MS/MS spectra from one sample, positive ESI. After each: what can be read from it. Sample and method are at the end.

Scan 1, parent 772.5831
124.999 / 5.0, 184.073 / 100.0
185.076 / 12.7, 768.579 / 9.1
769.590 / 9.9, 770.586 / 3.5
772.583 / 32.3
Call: Formula only (level 4): ion C43H83NO8P+; adduct uncertain. tR 10.7 min.

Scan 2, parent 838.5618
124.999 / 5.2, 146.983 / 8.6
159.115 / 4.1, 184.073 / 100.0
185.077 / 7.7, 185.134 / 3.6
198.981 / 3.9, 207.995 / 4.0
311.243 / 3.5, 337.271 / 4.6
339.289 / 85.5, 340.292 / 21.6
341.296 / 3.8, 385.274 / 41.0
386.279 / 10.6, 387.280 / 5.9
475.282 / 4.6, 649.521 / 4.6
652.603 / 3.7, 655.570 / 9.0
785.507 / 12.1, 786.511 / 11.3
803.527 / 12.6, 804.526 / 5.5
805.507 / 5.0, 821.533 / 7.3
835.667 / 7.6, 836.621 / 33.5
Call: Composition C46H81NO10P+; not identified further. Class: Glycerophospholipids. (p = 0.95). tR 11.8 min.
Peak formulas, by exact mass: 821.533 C46H78O10P+; 785.507 C46H74O8P+; 475.282 C24H44O7P+; 385.274 C25H37O3+; 339.289 C21H39O3+; 337.271 C21H37O3+

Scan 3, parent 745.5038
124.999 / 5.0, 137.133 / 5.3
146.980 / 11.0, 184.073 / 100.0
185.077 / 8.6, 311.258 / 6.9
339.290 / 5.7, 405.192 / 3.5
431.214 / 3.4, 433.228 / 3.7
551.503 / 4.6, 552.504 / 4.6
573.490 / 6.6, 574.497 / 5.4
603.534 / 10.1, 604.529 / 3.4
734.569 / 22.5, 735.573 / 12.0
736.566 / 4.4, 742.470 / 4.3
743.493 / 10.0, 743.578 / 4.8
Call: No confident match or formula. tR 11.9 min.

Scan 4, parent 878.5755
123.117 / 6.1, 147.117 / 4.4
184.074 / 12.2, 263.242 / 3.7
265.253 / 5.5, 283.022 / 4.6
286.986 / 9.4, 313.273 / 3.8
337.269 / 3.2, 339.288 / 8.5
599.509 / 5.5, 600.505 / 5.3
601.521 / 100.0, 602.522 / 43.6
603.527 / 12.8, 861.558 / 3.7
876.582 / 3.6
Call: Composition C45H85NO13P+; not identified further. Class: Glycerophospholipids. (p = 0.97). tR 11.9 min.
Peak formulas, by exact mass: 601.521 C42H67NO+•; 339.288 C21H39O3+; 265.253 C18H33O+; 147.117 C11H15+; 123.117 C9H15+

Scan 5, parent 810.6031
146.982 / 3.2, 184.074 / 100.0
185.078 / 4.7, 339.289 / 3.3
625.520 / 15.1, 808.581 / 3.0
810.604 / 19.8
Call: Likely formula C46H84NO8P ([M+H]+, ion C46H85NO8P+). Class: Glycerophospholipids. (p = 0.97). tR 12.1 min.

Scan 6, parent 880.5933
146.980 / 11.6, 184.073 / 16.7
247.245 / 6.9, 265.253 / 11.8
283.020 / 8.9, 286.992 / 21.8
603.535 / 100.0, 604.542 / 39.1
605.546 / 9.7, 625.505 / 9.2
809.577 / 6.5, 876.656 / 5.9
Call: Composition C45H87NO13P+; not identified further. Class: Glycerophospholipids. (p = 0.92). tR 12.2 min.
Peak formulas, by exact mass: 625.505 C37H69O7+; 603.535 C39H71O4+; 286.992 C9H5NO10+•; 283.020 C8H12O9P+; 265.253 C18H33O+

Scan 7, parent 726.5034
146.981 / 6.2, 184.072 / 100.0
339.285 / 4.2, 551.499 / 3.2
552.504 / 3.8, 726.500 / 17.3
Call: Likely formula C40H72NO8P ([M+H]+, ion C40H73NO8P+). Class: Glycerophospholipids. (p = 0.91). tR 12.5 min.

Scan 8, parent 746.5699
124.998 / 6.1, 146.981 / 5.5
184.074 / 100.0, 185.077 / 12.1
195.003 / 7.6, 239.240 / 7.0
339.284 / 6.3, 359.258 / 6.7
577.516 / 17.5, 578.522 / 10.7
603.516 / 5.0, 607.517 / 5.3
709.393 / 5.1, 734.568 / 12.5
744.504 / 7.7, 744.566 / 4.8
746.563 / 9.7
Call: Likely formula C41H80NO8P ([M+H]+, ion C41H81NO8P+). Class: Glycerophospholipids. (p = 1.00). tR 13.0 min.
Peak formulas, by exact mass: 746.563 C41H81NO8P+ precursor; 607.517 C38H72O3P+; 577.516 C37H69O4+; 359.258 C23H35O3+

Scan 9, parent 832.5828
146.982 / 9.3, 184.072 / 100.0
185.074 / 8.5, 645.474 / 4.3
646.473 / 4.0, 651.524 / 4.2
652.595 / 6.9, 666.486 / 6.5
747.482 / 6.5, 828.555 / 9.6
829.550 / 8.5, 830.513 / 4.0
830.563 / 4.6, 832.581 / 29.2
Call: Composition C48H83NO8P+; not identified further. Class: Glycerophospholipids. (p = 0.99). tR 13.2 min.

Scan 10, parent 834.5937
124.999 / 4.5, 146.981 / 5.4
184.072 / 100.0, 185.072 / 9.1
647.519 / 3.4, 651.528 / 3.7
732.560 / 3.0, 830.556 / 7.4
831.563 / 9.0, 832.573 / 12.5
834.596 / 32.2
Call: Composition C48H85NO8P+; not identified further. Class: Glycerophospholipids. (p = 1.00). tR 15.7 min.

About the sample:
Organism or sample type: Homo sapiens
Acquired on: maXis
Sample metadata: clinical group: cystic fibrosis; extract: ethyl acetate:methanol:water 2:2:1; material: lung tissue
Study: Cystic Fibrosis Human lung tissue
